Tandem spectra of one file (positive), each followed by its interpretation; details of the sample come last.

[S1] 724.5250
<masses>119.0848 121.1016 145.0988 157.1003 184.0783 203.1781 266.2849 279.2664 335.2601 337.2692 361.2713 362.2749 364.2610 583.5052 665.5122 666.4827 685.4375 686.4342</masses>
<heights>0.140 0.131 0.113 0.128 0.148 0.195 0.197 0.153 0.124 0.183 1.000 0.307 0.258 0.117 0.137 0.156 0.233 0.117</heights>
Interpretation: Composition C41H75NO7P+; not identified further. Class: Glycerophospholipids. Retention 695 s.
Peak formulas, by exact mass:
  119.0848 = C9H11+
  121.1016 = C9H13+
  157.1003 = C12H13+
  203.1781 = C15H23+
  266.2849 = C18H36N+
  279.2664 = C19H35O+
  335.2601 = C24H33N+•
  361.2713 = C23H37O3+
  583.5052 = C39H67O3+
  665.5122 = C39H72NO5P+•
  666.4827 = C38H69NO6P+ (C3H6O lost)

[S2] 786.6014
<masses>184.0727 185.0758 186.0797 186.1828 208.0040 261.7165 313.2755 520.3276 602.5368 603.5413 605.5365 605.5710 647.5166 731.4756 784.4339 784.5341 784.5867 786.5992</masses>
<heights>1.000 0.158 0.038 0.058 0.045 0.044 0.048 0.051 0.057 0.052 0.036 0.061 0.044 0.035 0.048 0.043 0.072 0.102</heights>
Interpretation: Composition C44H85NO8P+; not identified further. Retention 651 s.

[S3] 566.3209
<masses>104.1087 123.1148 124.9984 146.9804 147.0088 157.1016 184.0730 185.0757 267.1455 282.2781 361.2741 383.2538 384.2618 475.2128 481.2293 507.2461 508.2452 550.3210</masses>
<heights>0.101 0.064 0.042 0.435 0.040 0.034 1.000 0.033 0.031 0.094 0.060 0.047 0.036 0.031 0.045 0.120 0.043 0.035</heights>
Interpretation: Composition C28H50NNaO7P+; not identified further. Retention 382 s.
Peak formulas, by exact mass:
  146.9804 = C2H5NaO4P+
  282.2781 = C18H36NO+
  361.2741 = C23H37O3+
  481.2293 = C23H39NaO7P+ (C5H11N lost)
  507.2461 = C25H41NaO7P+ (C3H9N lost)
  508.2452 = C24H40NNaO7P+ (C4H10 lost)

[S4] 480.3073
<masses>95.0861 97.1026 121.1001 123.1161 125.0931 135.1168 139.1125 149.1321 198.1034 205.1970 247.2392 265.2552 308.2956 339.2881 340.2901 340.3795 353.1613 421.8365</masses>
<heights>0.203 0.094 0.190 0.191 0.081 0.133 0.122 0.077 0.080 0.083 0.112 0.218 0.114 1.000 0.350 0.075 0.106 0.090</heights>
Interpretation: Level 3: LPE 18:1 | C23H46NO7P | [M+H]+. Retention 795 s.
Peak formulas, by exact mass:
  95.0861 = C7H11+
  121.1001 = C9H13+
  123.1161 = C9H15+
  135.1168 = C10H15+
  149.1321 = C11H17+
  308.2956 = C20H38NO+
  339.2881 = C21H39O3+

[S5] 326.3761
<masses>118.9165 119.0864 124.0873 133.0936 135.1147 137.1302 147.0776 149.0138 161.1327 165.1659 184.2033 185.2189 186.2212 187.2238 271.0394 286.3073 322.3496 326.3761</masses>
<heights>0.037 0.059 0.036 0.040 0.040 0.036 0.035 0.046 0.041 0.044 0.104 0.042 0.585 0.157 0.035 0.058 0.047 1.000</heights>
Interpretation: Composition C22H48N+; not identified further. Retention 447 s.
Peak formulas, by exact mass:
  186.2212 = C12H28N+
  326.3761 = C22H48N+ precursor

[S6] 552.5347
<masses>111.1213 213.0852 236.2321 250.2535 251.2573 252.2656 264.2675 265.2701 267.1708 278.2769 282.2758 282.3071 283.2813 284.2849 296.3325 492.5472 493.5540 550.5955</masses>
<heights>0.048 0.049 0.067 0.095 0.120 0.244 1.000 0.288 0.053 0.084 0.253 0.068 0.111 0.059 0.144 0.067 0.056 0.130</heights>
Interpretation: Cer 18:1;O2/17:0, C35H69NO3, [M+H]+; ceramide by its class-specific fragments. Retention 709 s.
Peak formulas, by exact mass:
  250.2535 = C17H32N+
  264.2675 = C18H34N+

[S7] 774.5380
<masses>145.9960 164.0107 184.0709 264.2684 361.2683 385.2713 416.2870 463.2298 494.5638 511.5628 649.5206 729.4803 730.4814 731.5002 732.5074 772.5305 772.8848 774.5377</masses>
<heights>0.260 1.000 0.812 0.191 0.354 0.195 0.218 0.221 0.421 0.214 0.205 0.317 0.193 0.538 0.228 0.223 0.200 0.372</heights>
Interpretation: Precursor ion composition C45H77NO7P+; no structure assigned. Retention 778 s.
Peak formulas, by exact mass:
  164.0107 = C4H7NO4P+
  264.2684 = C18H34N+
  649.5206 = C43H69O4+
  729.4803 = C43H70O7P+ (C2H7N lost)
  730.4814 = C42H69NO7P+ (C3H8 lost)
  731.5002 = C43H72O7P+ (C2H5N lost)
  732.5074 = C43H73O7P+•
  774.5377 = C45H77NO7P+ precursor

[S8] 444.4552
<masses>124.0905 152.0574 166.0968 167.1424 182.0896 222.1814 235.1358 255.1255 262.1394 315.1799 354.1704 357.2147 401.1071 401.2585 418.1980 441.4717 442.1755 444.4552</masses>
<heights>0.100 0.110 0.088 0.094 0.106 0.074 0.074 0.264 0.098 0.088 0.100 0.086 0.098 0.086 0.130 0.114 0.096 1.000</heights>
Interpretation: Unassigned. Retention 771 s.

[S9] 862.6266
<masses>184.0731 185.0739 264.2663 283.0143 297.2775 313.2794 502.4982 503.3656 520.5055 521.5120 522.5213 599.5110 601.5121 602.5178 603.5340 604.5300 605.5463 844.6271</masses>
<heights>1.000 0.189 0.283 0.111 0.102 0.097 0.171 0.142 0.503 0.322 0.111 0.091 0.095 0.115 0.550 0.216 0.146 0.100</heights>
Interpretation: Fragments are those of a phosphatidylcholine. Mass fits PC 42:6, C50H88NO8P, as [M+H]+. Retention 522 s.
Peak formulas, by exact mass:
  264.2663 = C18H34N+
  283.0143 = C15H8O4P+
  297.2775 = C19H37O2+
  502.4982 = C34H64NO+
  503.3656 = C31H52O3P+
  520.5055 = C34H66NO2+
  522.5213 = C34H68NO2+
  599.5110 = C36H72O4P+
  603.5340 = C39H71O4+
  604.5300 = C38H70NO4+
  605.5463 = C39H73O4+

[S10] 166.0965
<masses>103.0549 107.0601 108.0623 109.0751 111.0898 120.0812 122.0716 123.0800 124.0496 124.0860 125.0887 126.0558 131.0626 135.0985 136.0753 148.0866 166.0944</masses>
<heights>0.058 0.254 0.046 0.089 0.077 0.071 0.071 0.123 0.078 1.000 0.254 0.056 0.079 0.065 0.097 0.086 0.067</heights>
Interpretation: Likely formula C8H11N3O ([M+H]+, ion C8H12N3O+). Retention 736 s.
Chance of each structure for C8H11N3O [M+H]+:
  N-(4,6-dimethylpyrimidin-2-yl)acetamide, CC(=O)Nc1nc(C)cc(C)n1: 18%
  not listed: 82%
Peak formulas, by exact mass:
  107.0601 = C6H7N2+ (C2H5NO lost)
  109.0751 = C6H9N2+ (C2H3NO lost)
  122.0716 = C6H8N3+ (C2H4O lost)
  124.0496 = C5H6N3O+ (C3H6 lost)
  124.0860 = C6H10N3+ (C2H2O lost)
  148.0866 = C8H10N3+ (H2O lost)

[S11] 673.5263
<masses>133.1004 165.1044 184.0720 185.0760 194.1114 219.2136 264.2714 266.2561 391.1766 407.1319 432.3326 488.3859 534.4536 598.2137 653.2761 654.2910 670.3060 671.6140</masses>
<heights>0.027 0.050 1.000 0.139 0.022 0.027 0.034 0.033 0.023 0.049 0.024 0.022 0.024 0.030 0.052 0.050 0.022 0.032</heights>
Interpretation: Fragments are those of a sphingomyelin. Mass fits SM 32:2;O2, C37H73N2O6P, as [M+H]+. Retention 531 s.

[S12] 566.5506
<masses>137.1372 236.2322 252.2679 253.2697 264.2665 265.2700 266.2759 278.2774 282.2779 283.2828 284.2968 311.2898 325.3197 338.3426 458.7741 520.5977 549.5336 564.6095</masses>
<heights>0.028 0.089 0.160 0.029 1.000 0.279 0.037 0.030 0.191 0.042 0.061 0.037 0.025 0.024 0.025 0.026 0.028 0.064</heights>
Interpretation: Level 3: Cer 18:1;O2/18:0 | C36H71NO3 | [M+H]+. Retention 738 s.
Peak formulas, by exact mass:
  252.2679 = C17H34N+
  264.2665 = C18H34N+
  282.2779 = C18H36NO+

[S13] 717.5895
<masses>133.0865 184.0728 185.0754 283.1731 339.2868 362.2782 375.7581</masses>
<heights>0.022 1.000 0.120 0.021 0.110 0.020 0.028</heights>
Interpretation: Lipid: SM 35:1;O2 (C40H81N2O6P, [M+H]+). Retention 461 s.
Peak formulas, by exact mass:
  339.2868 = C21H39O3+

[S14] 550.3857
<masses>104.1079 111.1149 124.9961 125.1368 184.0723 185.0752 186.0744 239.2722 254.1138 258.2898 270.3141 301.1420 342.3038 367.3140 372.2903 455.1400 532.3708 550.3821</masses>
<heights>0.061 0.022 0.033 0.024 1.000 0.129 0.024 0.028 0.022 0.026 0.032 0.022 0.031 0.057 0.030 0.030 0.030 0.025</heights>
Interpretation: Level 3: LPC 20:1 | C28H56NO7P | [M+H]+. Retention 429 s.

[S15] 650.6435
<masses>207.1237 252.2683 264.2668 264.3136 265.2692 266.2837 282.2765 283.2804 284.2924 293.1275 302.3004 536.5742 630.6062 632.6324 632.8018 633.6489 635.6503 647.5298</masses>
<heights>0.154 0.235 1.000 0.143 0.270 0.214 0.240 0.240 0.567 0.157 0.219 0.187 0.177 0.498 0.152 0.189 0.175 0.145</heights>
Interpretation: [M+H]+ of Cer 18:1;O2/24:0, C42H83NO3 (rule-based lipid annotation). Double-bond positions are not determined. Retention 708 s.
Peak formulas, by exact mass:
  252.2683 = C17H34N+
  264.2668 = C18H34N+
  266.2837 = C18H36N+
  282.2765 = C18H36NO+
  284.2924 = C18H38NO+
  536.5742 = C36H74NO+
  632.6324 = C42H82NO2+ (H2O lost)

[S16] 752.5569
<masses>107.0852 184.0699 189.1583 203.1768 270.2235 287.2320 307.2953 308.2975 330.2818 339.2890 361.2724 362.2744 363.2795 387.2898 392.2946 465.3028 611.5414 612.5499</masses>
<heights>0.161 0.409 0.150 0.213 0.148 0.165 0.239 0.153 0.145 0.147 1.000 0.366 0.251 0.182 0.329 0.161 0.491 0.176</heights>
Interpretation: Composition C43H79NO7P+; not identified further. Retention 411 s.
Peak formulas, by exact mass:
  107.0852 = C8H11+
  339.2890 = C21H39O3+
  361.2724 = C23H37O3+
  387.2898 = C25H39O3+
  392.2946 = C27H38NO+
  611.5414 = C41H71O3+

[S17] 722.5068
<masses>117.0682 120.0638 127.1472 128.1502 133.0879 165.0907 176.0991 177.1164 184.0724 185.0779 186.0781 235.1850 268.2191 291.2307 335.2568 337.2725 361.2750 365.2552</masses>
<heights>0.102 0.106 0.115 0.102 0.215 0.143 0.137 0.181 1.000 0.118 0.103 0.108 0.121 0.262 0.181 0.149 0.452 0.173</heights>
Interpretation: Ion formula probably C41H73NO7P+. Class: Glycerophospholipids. Retention 418 s.
Peak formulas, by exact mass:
  127.1472 = C9H19+
  165.0907 = C10H13O2+
  291.2307 = C19H31O2+
  335.2568 = C21H35O3+
  337.2725 = C21H37O3+
  365.2552 = C21H35NO4+•

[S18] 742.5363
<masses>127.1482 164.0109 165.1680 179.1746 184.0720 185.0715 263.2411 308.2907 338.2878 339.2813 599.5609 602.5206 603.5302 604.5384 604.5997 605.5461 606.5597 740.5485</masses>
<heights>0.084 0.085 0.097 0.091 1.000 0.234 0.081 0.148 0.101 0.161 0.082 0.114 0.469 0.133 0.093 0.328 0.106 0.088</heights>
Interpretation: Composition C41H77NO8P+; not identified further. Class: Glycerophospholipids. Retention 647 s.
Peak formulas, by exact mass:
  127.1482 = C9H19+
  164.0109 = C4H7NO4P+
  599.5609 = C37H75O5+
  602.5206 = C35H73NO4P+
  603.5302 = C39H71O4+
  605.5461 = C39H73O4+

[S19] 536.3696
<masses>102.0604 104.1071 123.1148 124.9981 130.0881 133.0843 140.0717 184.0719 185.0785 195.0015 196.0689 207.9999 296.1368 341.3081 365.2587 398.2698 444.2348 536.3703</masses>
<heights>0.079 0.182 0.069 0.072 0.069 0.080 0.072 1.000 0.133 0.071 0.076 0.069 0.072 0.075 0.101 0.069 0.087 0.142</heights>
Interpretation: Level 3: LPC 19:1 | C27H54NO7P | [M+H]+. The chain is known only by its carbons and double bonds. Retention 414 s.
Peak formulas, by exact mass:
  104.1071 = C5H14NO+
  207.9999 = C5H7NO6P+
  536.3703 = C27H55NO7P+ precursor

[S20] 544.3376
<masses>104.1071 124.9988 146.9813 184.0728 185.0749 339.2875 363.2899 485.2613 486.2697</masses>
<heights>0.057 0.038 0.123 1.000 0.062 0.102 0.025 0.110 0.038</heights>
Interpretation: Composition C26H52NNaO7P+; not identified further. Retention 393 s.
Peak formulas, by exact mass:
  104.1071 = C5H14NO+
  146.9813 = C2H5NaO4P+
  485.2613 = C23H43NaO7P+ (C3H9N lost)

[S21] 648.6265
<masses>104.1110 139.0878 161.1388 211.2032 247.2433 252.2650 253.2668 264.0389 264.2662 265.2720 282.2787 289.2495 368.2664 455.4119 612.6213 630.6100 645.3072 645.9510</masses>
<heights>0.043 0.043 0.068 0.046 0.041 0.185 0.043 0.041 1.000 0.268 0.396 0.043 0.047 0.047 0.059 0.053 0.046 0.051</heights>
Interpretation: Cer 18:1;O2/24:1, C42H81NO3, [M+H]+; ceramide by its class-specific fragments. Double-bond positions are not determined. Retention 566 s.
Peak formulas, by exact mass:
  264.2662 = C18H34N+
  282.2787 = C18H36NO+
  289.2495 = C20H33O+

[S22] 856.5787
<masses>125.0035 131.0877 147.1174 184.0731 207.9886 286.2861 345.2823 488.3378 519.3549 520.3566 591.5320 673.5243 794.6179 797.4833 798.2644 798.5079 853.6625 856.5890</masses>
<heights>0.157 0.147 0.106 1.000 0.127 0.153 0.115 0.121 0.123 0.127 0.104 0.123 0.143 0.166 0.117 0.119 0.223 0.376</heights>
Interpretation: PC 42:9, C50H82NO8P, [M+H]+; phosphatidylcholine by its class-specific fragments. Only the total of carbons and double bonds is known. Retention 566 s.
Peak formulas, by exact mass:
  147.1174 = C11H15+
  488.3378 = C29H46NO5+
  519.3549 = C31H52O4P+
  520.3566 = C30H51NO4P+
  591.5320 = C38H71O4+
  798.5079 = C46H73NO8P+ (C4H10 lost)
  856.5890 = C50H83NO8P+ precursor

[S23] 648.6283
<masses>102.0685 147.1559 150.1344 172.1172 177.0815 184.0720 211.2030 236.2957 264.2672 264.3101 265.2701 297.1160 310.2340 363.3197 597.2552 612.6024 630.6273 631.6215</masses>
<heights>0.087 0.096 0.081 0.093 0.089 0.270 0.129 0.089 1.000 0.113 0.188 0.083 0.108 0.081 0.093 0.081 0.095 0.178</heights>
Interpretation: Level 3: Cer 18:1;O2/24:1 | C42H81NO3 | [M+H]+. Retention 533 s.
Peak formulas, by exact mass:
  264.2672 = C18H34N+
  612.6024 = C42H78NO+ (2 H2O lost)

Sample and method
Organism: Homo sapiens
Mass spectrometer: maXis
Study design: Sputum from cystic fibrosis patients was cultured at different pH values (5 to 8.5) to see how pH changes the sputum metabolome. Each patient sample is compared across the pH series, with uncultured sputum and a control series (Con) also included.
Material: cystic fibrosis sputum
Treatment: uncultured sputum
Clinical group: cystic fibrosis
Dataset: WinCF pH Experiment Dec 2015
Keywords: Cystic Fibrosis
